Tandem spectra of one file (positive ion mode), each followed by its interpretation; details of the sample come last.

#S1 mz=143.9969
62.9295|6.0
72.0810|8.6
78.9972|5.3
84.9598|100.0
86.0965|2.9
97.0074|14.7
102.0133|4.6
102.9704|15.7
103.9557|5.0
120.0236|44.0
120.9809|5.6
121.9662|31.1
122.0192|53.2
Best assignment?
Unknown. Observed at 128 s.

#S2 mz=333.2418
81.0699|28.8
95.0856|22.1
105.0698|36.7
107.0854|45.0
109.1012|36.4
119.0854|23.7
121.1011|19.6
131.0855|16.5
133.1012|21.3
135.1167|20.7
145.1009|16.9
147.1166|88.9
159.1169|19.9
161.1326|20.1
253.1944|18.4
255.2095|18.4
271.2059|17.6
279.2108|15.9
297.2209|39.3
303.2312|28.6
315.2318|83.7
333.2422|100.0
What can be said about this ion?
C21H33O3+; most likely C21H32O3 as [M+H]+. No structure assigned. Likely class: Steroids and steroid derivatives. Observed at 272 s.
Fragment ions: 81.0699 = C6H9+; 95.0856 = C7H11+; 105.0698 = C8H9+; 107.0854 = C8H11+; 109.1012 = C8H13+; 119.0854 = C9H11+; 121.1011 = C9H13+; 131.0855 = C10H11+; 133.1012 = C10H13+; 135.1167 = C10H15+ (loss of C11H18O3); 145.1009 = C11H13+ (loss of C10H20O3); 147.1166 = C11H15+ (loss of C10H18O3); 159.1169 = C12H15+ (loss of C9H18O3); 161.1326 = C12H17+ (loss of C9H16O3); 253.1944 = C19H25+ (loss of C2H8O3); 271.2059 = C19H27O+ (loss of C2H6O2); 279.2108 = C21H27+ (loss of 3 H2O); 297.2209 = C21H29O+ (loss of 2 H2O); 303.2312 = C20H31O2+ (loss of CH2O); 315.2318 = C21H31O2+ (loss of H2O); 333.2422 = precursor
Candidates for C21H32O3 [M+H]+, with the chance of each: Alfaxalone, CC(=O)C1CCC2C3CCC4CC(O)CCC4(C)C3C(=O)CC12C 0.30; CC(=O)C1=CCC2C3CCC4CC(O)C(O)CC4(C)C3CCC12C 0.13; 21-Hydroxypregnenolone, CC12CCC(O)CC1=CCC1C2CCC2(C)C(C(=O)CO)CCC12 0.12; CC(=O)C1CCC2C3CC(O)=C4CC(O)CCC4(C)C3CCC12C 0.08; something else 0.37

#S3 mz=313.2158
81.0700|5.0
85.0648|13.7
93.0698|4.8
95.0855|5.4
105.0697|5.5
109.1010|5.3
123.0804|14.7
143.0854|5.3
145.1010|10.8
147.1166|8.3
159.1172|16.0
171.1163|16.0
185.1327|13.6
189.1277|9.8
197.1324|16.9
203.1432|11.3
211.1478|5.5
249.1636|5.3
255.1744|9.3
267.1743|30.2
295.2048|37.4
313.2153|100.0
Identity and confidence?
The ion is C21H29O2+. Observed at 227 s.
Fragment ions: 81.0700 = C6H9+; 85.0648 = C5H9O+; 93.0698 = C7H9+; 95.0855 = C7H11+; 105.0697 = C8H9+; 109.1010 = C8H13+; 123.0804 = C8H11O+ (loss of C13H18O); 143.0854 = C11H11+ (loss of C10H18O2); 145.1010 = C11H13+ (loss of C10H16O2); 147.1166 = C11H15+ (loss of C10H14O2); 159.1172 = C12H15+ (loss of C9H14O2); 171.1163 = C13H15+ (loss of C8H14O2); 185.1327 = C14H17+ (loss of C7H12O2); 189.1277 = C13H17O+ (loss of C8H12O); 197.1324 = C15H17+ (loss of C6H12O2); 203.1432 = C14H19O+ (loss of C7H10O); 211.1478 = C16H19+ (loss of C5H10O2); 249.1636 = C19H21+ (loss of C2H8O2); 255.1744 = C18H23O+ (loss of C3H6O); 267.1743 = C19H23O+ (loss of C2H6O); 295.2048 = C21H27O+ (loss of H2O); 313.2153 = precursor

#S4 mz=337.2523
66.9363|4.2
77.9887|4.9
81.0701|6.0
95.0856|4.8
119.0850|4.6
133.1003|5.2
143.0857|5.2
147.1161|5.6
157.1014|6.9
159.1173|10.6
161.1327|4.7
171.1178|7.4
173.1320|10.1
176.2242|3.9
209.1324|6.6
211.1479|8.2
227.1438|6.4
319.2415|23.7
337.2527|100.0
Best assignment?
Best ion formula, uncertain: C24H33O+. Observed at 284 s.
Fragment ions: 81.0701 = C6H9+; 95.0856 = C7H11+; 119.0850 = C9H11+; 133.1003 = C10H13+; 143.0857 = C11H11+ (loss of C13H22O); 147.1161 = C11H15+ (loss of C13H18O); 157.1014 = C12H13+ (loss of C12H20O); 159.1173 = C12H15+ (loss of C12H18O); 161.1327 = C12H17+ (loss of C12H16O); 173.1320 = C13H17+ (loss of C11H16O); 209.1324 = C16H17+ (loss of C8H16O); 211.1479 = C16H19+ (loss of C8H14O); 227.1438 = C16H19O+ (loss of C8H14); 319.2415 = C24H31+ (loss of H2O); 337.2527 = precursor

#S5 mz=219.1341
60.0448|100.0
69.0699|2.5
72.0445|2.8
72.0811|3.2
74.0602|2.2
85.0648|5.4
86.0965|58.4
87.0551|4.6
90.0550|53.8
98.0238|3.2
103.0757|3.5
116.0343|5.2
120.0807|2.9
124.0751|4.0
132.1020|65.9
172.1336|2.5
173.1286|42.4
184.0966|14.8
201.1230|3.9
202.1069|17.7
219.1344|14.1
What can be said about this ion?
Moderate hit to Serylleucine, C(O)C(N)C(=O)NC(CC(C)C)C(=O)O; C9H18N2O4 as [M+H]+. The formula is firmer than the structure. Class: Organic acids and derivatives > Carboxylic acids and derivatives. Observed at 36 s.
Fragment ions: 60.0448 = C2H6NO+ (loss of C7H13NO3); 72.0811 = C4H10N+ (loss of C5H9NO4); 86.0965 = C5H12N+ (loss of C4H7NO4); 87.0551 = C3H7N2O+ (loss of C6H12O3); 90.0550 = C3H8NO2+ (loss of C6H11NO2); 132.1020 = C6H14NO2+ (loss of C3H5NO2); 173.1286 = C8H17N2O2+ (loss of CH2O2); 184.0966 = C9H14NO3+ (loss of H2O + NH3); 201.1230 = C9H17N2O3+ (loss of H2O); 202.1069 = C9H16NO4+ (loss of NH3); 219.1344 = precursor

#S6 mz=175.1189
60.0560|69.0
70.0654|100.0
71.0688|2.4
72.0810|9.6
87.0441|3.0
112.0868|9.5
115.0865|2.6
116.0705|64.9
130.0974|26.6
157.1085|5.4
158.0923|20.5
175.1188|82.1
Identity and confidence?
Arginine, C6H14N4O2, [M+H]+, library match (level 2). SMILES N=C(N)NCCCC(N)C(=O)O. Belongs to Organic acids and derivatives / Carboxylic acids and derivatives. Observed at 26 s.
Fragment ions: 70.0654 = C4H8N+ (loss of C2H7N3O2); 72.0810 = C4H10N+ (loss of C2H5N3O2); 112.0868 = C5H10N3+ (loss of CH5NO2); 115.0865 = C5H11N2O+ (loss of CH4N2O); 116.0705 = C5H10NO2+ (loss of CH5N3); 130.0974 = C5H12N3O+ (loss of CH3NO); 157.1085 = C6H13N4O+ (loss of H2O); 158.0923 = C6H12N3O2+ (loss of NH3); 175.1188 = precursor

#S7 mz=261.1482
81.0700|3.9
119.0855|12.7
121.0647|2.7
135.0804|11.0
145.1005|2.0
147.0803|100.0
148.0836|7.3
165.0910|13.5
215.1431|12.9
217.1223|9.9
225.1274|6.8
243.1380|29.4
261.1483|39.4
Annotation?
The ion is C16H21O3+. Observed at 273 s.
Fragment ions: 119.0855 = C9H11+ (loss of C7H10O3); 135.0804 = C9H11O+ (loss of C7H10O2); 147.0803 = C10H11O+ (loss of C6H10O2); 165.0910 = C10H13O2+ (loss of C6H8O); 215.1431 = C15H19O+ (loss of CH2O2); 217.1223 = C14H17O2+ (loss of C2H4O); 225.1274 = C16H17O+ (loss of 2 H2O); 243.1380 = C16H19O2+ (loss of H2O); 261.1483 = precursor

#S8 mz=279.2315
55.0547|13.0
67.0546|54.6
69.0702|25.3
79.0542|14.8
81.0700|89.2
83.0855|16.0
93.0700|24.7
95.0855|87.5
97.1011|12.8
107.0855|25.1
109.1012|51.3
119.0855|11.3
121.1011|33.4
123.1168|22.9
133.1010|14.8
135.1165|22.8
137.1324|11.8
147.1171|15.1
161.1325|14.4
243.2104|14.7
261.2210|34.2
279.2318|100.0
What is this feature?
The ion is C18H31O2+. Likely class: Fatty Acyls. Observed at 262 s.
Fragment ions: 55.0547 = C4H7+; 67.0546 = C5H7+; 69.0702 = C5H9+; 79.0542 = C6H7+; 81.0700 = C6H9+ (loss of C12H22O2); 83.0855 = C6H11+ (loss of C12H20O2); 93.0700 = C7H9+ (loss of C11H22O2); 95.0855 = C7H11+ (loss of C11H20O2); 97.1011 = C7H13+ (loss of C11H18O2); 107.0855 = C8H11+ (loss of C10H20O2); 109.1012 = C8H13+ (loss of C10H18O2); 119.0855 = C9H11+ (loss of C9H20O2); 121.1011 = C9H13+ (loss of C9H18O2); 123.1168 = C9H15+ (loss of C9H16O2); 133.1010 = C10H13+ (loss of C8H18O2); 135.1165 = C10H15+ (loss of C8H16O2); 137.1324 = C10H17+ (loss of C8H14O2); 147.1171 = C11H15+ (loss of C7H16O2); 161.1325 = C12H17+ (loss of C6H14O2); 243.2104 = C18H27+ (loss of 2 H2O); 261.2210 = C18H29O+ (loss of H2O); 279.2318 = precursor

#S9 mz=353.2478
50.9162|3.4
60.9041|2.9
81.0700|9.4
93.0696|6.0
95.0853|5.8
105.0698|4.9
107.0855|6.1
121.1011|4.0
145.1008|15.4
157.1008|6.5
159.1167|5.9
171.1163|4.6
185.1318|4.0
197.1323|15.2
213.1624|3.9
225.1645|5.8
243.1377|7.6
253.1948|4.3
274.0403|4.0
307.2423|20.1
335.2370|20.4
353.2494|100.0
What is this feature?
The ion is C24H33O2+. Likely class: Steroids and steroid derivatives. Observed at 249 s.
Fragment ions: 81.0700 = C6H9+; 93.0696 = C7H9+; 95.0853 = C7H11+; 105.0698 = C8H9+; 107.0855 = C8H11+; 121.1011 = C9H13+; 145.1008 = C11H13+; 157.1008 = C12H13+ (loss of C12H20O2); 159.1167 = C12H15+ (loss of C12H18O2); 171.1163 = C13H15+ (loss of C11H18O2); 185.1318 = C14H17+ (loss of C10H16O2); 197.1323 = C15H17+ (loss of C9H16O2); 225.1645 = C17H21+ (loss of C7H12O2); 243.1377 = C16H19O2+ (loss of C8H14); 253.1948 = C19H25+ (loss of C5H8O2); 307.2423 = C23H31+ (loss of CH2O2); 335.2370 = C24H31O+ (loss of H2O); 353.2494 = precursor

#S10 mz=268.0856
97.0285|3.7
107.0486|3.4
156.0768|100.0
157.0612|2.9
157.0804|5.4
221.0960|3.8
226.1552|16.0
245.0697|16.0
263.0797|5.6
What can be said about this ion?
No annotation. Observed at 196 s.

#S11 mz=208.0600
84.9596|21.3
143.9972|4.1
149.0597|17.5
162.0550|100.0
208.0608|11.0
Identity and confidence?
C10H10NO4+; most likely C10H9NO4 as [M+H]+. No structure assigned. Observed at 118 s.
Fragment ions: 149.0597 = C9H9O2+ (loss of CHNO2); 162.0550 = C9H8NO2+ (loss of CH2O2); 208.0608 = precursor

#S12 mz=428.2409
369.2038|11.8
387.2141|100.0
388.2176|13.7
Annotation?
Unknown. Observed at 210 s.

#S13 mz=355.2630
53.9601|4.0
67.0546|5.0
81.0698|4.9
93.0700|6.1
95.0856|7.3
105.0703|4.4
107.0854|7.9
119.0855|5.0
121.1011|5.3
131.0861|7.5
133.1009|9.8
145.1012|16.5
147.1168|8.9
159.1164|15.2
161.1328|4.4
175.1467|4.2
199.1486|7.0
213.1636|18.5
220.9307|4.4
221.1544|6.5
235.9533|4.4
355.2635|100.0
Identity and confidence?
The ion is C24H35O2+. Likely class: Steroids and steroid derivatives. Observed at 246 s.
Fragment ions: 67.0546 = C5H7+; 81.0698 = C6H9+; 93.0700 = C7H9+; 95.0856 = C7H11+; 105.0703 = C8H9+; 107.0854 = C8H11+; 119.0855 = C9H11+; 121.1011 = C9H13+; 131.0861 = C10H11+; 133.1009 = C10H13+; 145.1012 = C11H13+; 147.1168 = C11H15+; 159.1164 = C12H15+ (loss of C12H20O2); 161.1328 = C12H17+ (loss of C12H18O2); 199.1486 = C15H19+ (loss of C9H16O2); 213.1636 = C16H21+ (loss of C8H14O2); 221.1544 = C14H21O2+ (loss of C10H14); 355.2635 = precursor

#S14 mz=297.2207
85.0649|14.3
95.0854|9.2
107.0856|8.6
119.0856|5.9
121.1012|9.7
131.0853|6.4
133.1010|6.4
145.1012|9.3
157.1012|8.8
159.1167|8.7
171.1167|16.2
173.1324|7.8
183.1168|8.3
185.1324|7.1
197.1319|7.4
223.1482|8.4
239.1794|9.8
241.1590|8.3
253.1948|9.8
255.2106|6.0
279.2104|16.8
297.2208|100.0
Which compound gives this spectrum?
The ion is C21H29O+. Likely class: Steroids and steroid derivatives. Observed at 287 s.
Fragment ions: 85.0649 = C5H9O+; 95.0854 = C7H11+; 107.0856 = C8H11+ (loss of C13H18O); 119.0856 = C9H11+ (loss of C12H18O); 121.1012 = C9H13+ (loss of C12H16O); 131.0853 = C10H11+ (loss of C11H18O); 133.1010 = C10H13+ (loss of C11H16O); 145.1012 = C11H13+ (loss of C10H16O); 157.1012 = C12H13+ (loss of C9H16O); 159.1167 = C12H15+ (loss of C9H14O); 171.1167 = C13H15+ (loss of C8H14O); 173.1324 = C13H17+ (loss of C8H12O); 183.1168 = C14H15+ (loss of C7H14O); 185.1324 = C14H17+ (loss of C7H12O); 197.1319 = C15H17+ (loss of C6H12O); 223.1482 = C17H19+ (loss of C4H10O); 239.1794 = C18H23+ (loss of C3H6O); 241.1590 = C17H21O+ (loss of C4H8); 253.1948 = C19H25+ (loss of C2H4O); 255.2106 = C19H27+ (loss of C2H2O); 279.2104 = C21H27+ (loss of H2O); 297.2208 = precursor

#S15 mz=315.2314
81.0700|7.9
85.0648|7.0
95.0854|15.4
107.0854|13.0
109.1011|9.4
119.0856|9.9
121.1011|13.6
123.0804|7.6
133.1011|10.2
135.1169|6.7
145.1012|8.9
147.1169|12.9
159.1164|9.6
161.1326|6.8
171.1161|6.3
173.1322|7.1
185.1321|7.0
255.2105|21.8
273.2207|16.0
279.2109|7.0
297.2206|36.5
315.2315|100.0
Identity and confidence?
The ion is C21H31O2+. Likely class: Steroids and steroid derivatives. Observed at 286 s.
Fragment ions: 81.0700 = C6H9+; 85.0648 = C5H9O+; 95.0854 = C7H11+; 107.0854 = C8H11+; 109.1011 = C8H13+; 119.0856 = C9H11+ (loss of C12H20O2); 121.1011 = C9H13+ (loss of C12H18O2); 123.0804 = C8H11O+ (loss of C13H20O); 133.1011 = C10H13+ (loss of C11H18O2); 135.1169 = C10H15+ (loss of C11H16O2); 145.1012 = C11H13+ (loss of C10H18O2); 147.1169 = C11H15+ (loss of C10H16O2); 159.1164 = C12H15+ (loss of C9H16O2); 161.1326 = C12H17+ (loss of C9H14O2); 171.1161 = C13H15+ (loss of C8H16O2); 173.1322 = C13H17+ (loss of C8H14O2); 185.1321 = C14H17+ (loss of C7H14O2); 255.2105 = C19H27+ (loss of C2H4O2); 273.2207 = C19H29O+ (loss of C2H2O); 279.2109 = C21H27+ (loss of 2 H2O); 297.2206 = C21H29O+ (loss of H2O); 315.2315 = precursor

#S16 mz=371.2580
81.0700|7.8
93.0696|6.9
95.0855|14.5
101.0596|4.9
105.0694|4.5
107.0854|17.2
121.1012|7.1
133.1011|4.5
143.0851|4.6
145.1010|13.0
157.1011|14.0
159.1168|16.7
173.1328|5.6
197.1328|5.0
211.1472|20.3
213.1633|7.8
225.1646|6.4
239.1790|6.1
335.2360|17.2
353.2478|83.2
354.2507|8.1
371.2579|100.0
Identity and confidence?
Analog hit: ChenoDeoxyCholic acid | CC(CCC(=O)O)C1CCC2C3C(O)CC4CC(O)CCC4(C)C3CCC12C | [M+H-H2O]+ | delta -4.0313 | -H4. That gives C24H35O3+. The scaffold is a hypothesis. Observed at 255 s.
Fragment ions: 81.0700 = C6H9+; 93.0696 = C7H9+; 95.0855 = C7H11+; 101.0596 = C5H9O2+; 105.0694 = C8H9+; 107.0854 = C8H11+; 121.1012 = C9H13+; 133.1011 = C10H13+; 143.0851 = C11H11+; 145.1010 = C11H13+; 157.1011 = C12H13+; 159.1168 = C12H15+; 173.1328 = C13H17+ (loss of C11H18O3); 197.1328 = C15H17+ (loss of C9H18O3); 211.1472 = C16H19+ (loss of C8H16O3); 213.1633 = C16H21+ (loss of C8H14O3); 225.1646 = C17H21+ (loss of C7H14O3); 239.1790 = C18H23+ (loss of C6H12O3); 335.2360 = C24H31O+ (loss of 2 H2O); 353.2478 = C24H33O2+ (loss of H2O); 371.2579 = precursor

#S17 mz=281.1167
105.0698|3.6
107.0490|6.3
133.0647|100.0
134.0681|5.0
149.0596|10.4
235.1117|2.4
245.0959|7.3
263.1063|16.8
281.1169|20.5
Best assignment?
The ion is C18H17O3+. Likely class: Furanoid lignans. Observed at 254 s.
Fragment ions: 107.0490 = C7H7O+ (loss of C11H10O2); 133.0647 = C9H9O+ (loss of C9H8O2); 149.0596 = C9H9O2+ (loss of C9H8O); 245.0959 = C18H13O+ (loss of 2 H2O); 263.1063 = C18H15O2+ (loss of H2O); 281.1169 = precursor
Candidates for C18H18O4 [M+H-H2O]+, with the chance of each: Enterolactone, O=C1OCC(Cc2cccc(O)c2)C1Cc1cccc(O)c1 0.30; something else 0.70

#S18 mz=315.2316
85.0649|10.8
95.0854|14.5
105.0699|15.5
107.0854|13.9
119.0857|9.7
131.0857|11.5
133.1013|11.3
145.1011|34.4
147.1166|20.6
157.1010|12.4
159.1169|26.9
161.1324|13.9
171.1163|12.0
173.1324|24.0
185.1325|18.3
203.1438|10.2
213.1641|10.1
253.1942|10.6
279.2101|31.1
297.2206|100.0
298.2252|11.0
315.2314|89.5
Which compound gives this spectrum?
The ion is C21H31O2+. Likely class: Steroids and steroid derivatives. Observed at 241 s.
Fragment ions: 85.0649 = C5H9O+; 95.0854 = C7H11+; 105.0699 = C8H9+; 107.0854 = C8H11+; 119.0857 = C9H11+ (loss of C12H20O2); 131.0857 = C10H11+ (loss of C11H20O2); 133.1013 = C10H13+ (loss of C11H18O2); 145.1011 = C11H13+ (loss of C10H18O2); 147.1166 = C11H15+ (loss of C10H16O2); 157.1010 = C12H13+ (loss of C9H18O2); 159.1169 = C12H15+ (loss of C9H16O2); 161.1324 = C12H17+ (loss of C9H14O2); 171.1163 = C13H15+ (loss of C8H16O2); 173.1324 = C13H17+ (loss of C8H14O2); 185.1325 = C14H17+ (loss of C7H14O2); 203.1438 = C14H19O+ (loss of C7H12O); 213.1641 = C16H21+ (loss of C5H10O2); 253.1942 = C19H25+ (loss of C2H6O2); 279.2101 = C21H27+ (loss of 2 H2O); 297.2206 = C21H29O+ (loss of H2O); 315.2314 = precursor

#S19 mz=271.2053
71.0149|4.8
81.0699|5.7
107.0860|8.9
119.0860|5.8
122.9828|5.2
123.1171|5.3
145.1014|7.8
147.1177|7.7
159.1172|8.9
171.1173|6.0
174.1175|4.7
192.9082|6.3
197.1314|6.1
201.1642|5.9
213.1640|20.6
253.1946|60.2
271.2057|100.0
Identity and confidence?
The ion is C19H27O+. Likely class: Steroids and steroid derivatives. Observed at 223 s.
Fragment ions: 81.0699 = C6H9+ (loss of C13H18O); 107.0860 = C8H11+ (loss of C11H16O); 119.0860 = C9H11+ (loss of C10H16O); 123.1171 = C9H15+ (loss of C10H12O); 145.1014 = C11H13+ (loss of C8H14O); 147.1177 = C11H15+ (loss of C8H12O); 159.1172 = C12H15+ (loss of C7H12O); 171.1173 = C13H15+ (loss of C6H12O); 201.1642 = C15H21+ (loss of C4H6O); 213.1640 = C16H21+ (loss of C3H6O); 253.1946 = C19H25+ (loss of H2O); 271.2057 = precursor

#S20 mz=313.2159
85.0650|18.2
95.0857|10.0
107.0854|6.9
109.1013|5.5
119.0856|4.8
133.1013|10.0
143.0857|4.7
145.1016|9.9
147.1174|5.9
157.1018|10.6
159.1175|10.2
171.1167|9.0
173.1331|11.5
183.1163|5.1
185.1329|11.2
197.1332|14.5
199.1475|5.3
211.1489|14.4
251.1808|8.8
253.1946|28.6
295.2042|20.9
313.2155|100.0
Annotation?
The ion is C21H29O2+. Observed at 261 s.
Fragment ions: 85.0650 = C5H9O+; 95.0857 = C7H11+; 107.0854 = C8H11+; 109.1013 = C8H13+; 119.0856 = C9H11+ (loss of C12H18O2); 133.1013 = C10H13+ (loss of C11H16O2); 143.0857 = C11H11+ (loss of C10H18O2); 145.1016 = C11H13+ (loss of C10H16O2); 147.1174 = C11H15+ (loss of C10H14O2); 157.1018 = C12H13+ (loss of C9H16O2); 159.1175 = C12H15+ (loss of C9H14O2); 171.1167 = C13H15+ (loss of C8H14O2); 173.1331 = C13H17+ (loss of C8H12O2); 183.1163 = C14H15+ (loss of C7H14O2); 185.1329 = C14H17+ (loss of C7H12O2); 197.1332 = C15H17+ (loss of C6H12O2); 199.1475 = C15H19+ (loss of C6H10O2); 211.1489 = C16H19+ (loss of C5H10O2); 253.1946 = C19H25+ (loss of C2H4O2); 313.2155 = precursor
Candidates, with the chance of each: dydrogesterone, CC(=O)C1CCC2C3C=CC4=CC(=O)CCC4(C)C3CCC12C as [M+H]+ 0.10; 11alpha,12alpha-Epoxy-5beta-pregnane-3,20-dione, CC(=O)C1CCC2C3CCC4CC(=O)CCC4(C)C3C3OC3C12C as [M+H-H2O]+ 0.07; CC(=O)C1CCC2C3=CCC4CC(=O)CCC4(C)C3CC(O)C12C as [M+H-H2O]+ (in silico) 0.03; something else 0.80

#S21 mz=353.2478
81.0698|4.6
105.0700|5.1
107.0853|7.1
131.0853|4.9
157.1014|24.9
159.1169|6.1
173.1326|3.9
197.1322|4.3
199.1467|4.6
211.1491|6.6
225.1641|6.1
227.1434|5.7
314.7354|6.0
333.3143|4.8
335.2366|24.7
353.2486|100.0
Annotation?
The ion is C24H33O2+. Likely class: Steroids and steroid derivatives. May be an in-source fragment. Observed at 220 s.
Fragment ions: 81.0698 = C6H9+; 105.0700 = C8H9+; 107.0853 = C8H11+; 131.0853 = C10H11+; 157.1014 = C12H13+ (loss of C12H20O2); 159.1169 = C12H15+ (loss of C12H18O2); 173.1326 = C13H17+ (loss of C11H16O2); 197.1322 = C15H17+ (loss of C9H16O2); 225.1641 = C17H21+ (loss of C7H12O2); 227.1434 = C16H19O+ (loss of C8H14O); 335.2366 = C24H31O+ (loss of H2O); 353.2486 = precursor

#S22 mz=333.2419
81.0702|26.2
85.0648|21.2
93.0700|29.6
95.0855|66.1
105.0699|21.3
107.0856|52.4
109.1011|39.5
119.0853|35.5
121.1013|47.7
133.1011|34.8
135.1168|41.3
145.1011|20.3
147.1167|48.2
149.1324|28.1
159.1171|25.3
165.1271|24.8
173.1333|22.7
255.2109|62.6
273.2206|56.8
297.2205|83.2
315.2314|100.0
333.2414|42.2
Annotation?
C21H33O3+; most likely C21H32O3 as [M+H]+. No structure assigned. Observed at 286 s.
Fragment ions: 81.0702 = C6H9+; 85.0648 = C5H9O+; 93.0700 = C7H9+; 95.0855 = C7H11+; 105.0699 = C8H9+; 107.0856 = C8H11+; 109.1011 = C8H13+; 119.0853 = C9H11+; 121.1013 = C9H13+; 133.1011 = C10H13+; 135.1168 = C10H15+ (loss of C11H18O3); 145.1011 = C11H13+ (loss of C10H20O3); 147.1167 = C11H15+ (loss of C10H18O3); 149.1324 = C11H17+ (loss of C10H16O3); 159.1171 = C12H15+ (loss of C9H18O3); 165.1271 = C11H17O+ (loss of C10H16O2); 173.1333 = C13H17+ (loss of C8H16O3); 255.2109 = C19H27+ (loss of C2H6O3); 273.2206 = C19H29O+ (loss of C2H4O2); 297.2205 = C21H29O+ (loss of 2 H2O); 315.2314 = C21H31O2+ (loss of H2O); 333.2414 = precursor
Candidates for C21H32O3 [M+H]+, with the chance of each: Alfaxalone, CC(=O)C1CCC2C3CCC4CC(O)CCC4(C)C3C(=O)CC12C 0.24; CC(=O)C1CCC2C3CCC4CCC(O)CC4(C)C3C(=O)CC12C 0.06; CC(=O)C1CCC2C3CCC4CCCC(O)C4(C)C3C(=O)CC12C 0.05; CC(=O)C1CCC2C3CCC4CC(O)C(=O)CC4(C)C3CCC12C 0.05; CC(=O)C1CCC2(C)C(CCC3C4CCC(=O)OC4(C)CCC32)C1 (in silico) 0.03; something else 0.57

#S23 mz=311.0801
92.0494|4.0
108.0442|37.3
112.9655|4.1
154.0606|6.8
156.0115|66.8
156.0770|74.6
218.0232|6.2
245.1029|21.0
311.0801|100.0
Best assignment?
Sulfadimethoxine, C12H14N4O4S, [M+H]+, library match (level 2). SMILES COc1cc(NS(=O)(=O)c2ccc(N)cc2)nc(OC)n1 Could also be Sulfadoxine (COc1ncnc(NS(=O)(=O)c2ccc(N)cc2)c1OC). Class: Benzenoids / Benzene and substituted derivatives. Observed at 230 s.
Fragment ions: 108.0442 = C6H6NO+; 156.0115 = C6H6NO2S+ (loss of C6H9N3O2); 156.0770 = C6H10N3O2+ (loss of C6H5NO2S); 218.0232 = C6H8N3O4S+ (loss of C6H7N); 245.1029 = C12H13N4O2+ (loss of H2O2S); 311.0801 = precursor

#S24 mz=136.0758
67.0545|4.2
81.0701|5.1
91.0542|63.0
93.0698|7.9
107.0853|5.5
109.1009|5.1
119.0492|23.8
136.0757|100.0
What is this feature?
The ion is C8H10NO+. Observed at 172 s.
Fragment ions: 67.0545 = C5H7+ (loss of C3H3NO); 81.0701 = C6H9+ (loss of C2HNO); 91.0542 = C7H7+ (loss of CH3NO); 93.0698 = C7H9+ (loss of HNCO); 119.0492 = C8H7O+ (loss of NH3); 136.0757 = precursor

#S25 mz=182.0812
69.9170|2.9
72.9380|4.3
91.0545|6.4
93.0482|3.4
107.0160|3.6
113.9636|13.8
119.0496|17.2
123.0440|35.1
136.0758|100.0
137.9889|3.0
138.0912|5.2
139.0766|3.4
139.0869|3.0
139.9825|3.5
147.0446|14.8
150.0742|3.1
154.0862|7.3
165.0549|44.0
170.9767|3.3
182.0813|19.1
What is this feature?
[M+H]+ of Tyrosine (C9H11NO3); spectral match. OC(=O)C(N)Cc1ccc(O)cc1. Belongs to Organic acids and derivatives / Carboxylic acids and derivatives. Observed at 34 s.
Fragment ions: 91.0545 = C7H7+ (loss of C2H5NO3); 119.0496 = C8H7O+ (loss of CH5NO2); 123.0440 = C7H7O2+ (loss of C2H5NO); 136.0758 = C8H10NO+ (loss of CH2O2); 147.0446 = C9H7O2+ (loss of H2O + NH3); 165.0549 = C9H9O3+ (loss of NH3); 182.0813 = precursor

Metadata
Source: Rattus
Acquired on: Q Exactive
Preparation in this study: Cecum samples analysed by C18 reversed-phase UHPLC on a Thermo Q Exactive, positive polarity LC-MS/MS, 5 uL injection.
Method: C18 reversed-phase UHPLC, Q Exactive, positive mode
Material: cecum
Data set: SEED - Rat Cecum
Tags: SEED, CMI, rat, cecum
